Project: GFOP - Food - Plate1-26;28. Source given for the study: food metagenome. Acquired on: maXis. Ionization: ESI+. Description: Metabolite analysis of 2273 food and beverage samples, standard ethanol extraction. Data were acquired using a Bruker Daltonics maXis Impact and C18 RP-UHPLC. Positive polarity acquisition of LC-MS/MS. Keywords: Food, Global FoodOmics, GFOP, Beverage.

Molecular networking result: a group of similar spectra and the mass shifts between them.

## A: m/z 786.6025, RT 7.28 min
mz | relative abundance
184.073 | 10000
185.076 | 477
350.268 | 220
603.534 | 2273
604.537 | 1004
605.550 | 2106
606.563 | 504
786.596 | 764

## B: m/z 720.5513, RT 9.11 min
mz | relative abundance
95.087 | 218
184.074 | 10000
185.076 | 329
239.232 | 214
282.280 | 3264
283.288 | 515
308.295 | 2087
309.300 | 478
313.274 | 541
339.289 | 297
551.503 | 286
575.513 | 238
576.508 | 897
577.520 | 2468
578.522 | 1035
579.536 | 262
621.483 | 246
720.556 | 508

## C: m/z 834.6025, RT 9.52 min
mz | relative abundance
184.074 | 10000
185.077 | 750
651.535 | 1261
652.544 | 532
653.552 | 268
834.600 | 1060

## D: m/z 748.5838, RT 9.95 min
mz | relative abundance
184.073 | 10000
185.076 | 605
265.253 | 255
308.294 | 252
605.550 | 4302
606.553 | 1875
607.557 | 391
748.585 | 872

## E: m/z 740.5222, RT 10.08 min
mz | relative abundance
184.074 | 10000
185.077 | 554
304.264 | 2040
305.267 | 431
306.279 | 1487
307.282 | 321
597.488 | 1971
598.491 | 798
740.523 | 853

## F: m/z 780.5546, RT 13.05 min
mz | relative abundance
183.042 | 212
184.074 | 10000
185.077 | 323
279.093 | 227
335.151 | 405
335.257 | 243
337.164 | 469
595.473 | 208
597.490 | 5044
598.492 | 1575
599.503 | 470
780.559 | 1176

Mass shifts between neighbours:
A to C: +48.000, +C4
F to C: +54.048, +C4H6
D to A: +38.019, +C3H2
E to F: +40.032, +C3H4
B to D: +28.033, +C2H4

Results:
C: Level 3: PC 40:6 | C48H84NO8P | [M+H]+. Sum composition; the individual chains are not resolved.
A: Fragments: 603.534 C39H71O4+, 184.073 C5H15NO4P+. [M+H]+ of PC 36:2, C44H84NO8P (rule-based lipid annotation).
F: Fragments are those of a phosphatidylcholine. Mass fits PC 36:5, C44H78NO8P, as [M+H]+. Only the total of carbons and double bonds is known.
D: [M+H]+ of PC 33:0, C41H82NO8P (rule-based lipid annotation). Sum composition; the individual chains are not resolved.
E: The ion is C41H75NO8P+. Class: Glycerophospholipids.
B: Fragment formulas: 577.520 C37H69O4+, 282.280 C18H36NO+, 184.074 C5H15NO4P+. Fragments are those of a phosphatidylcholine. Mass fits PC 31:0, C39H78NO8P, as [M+H]+.
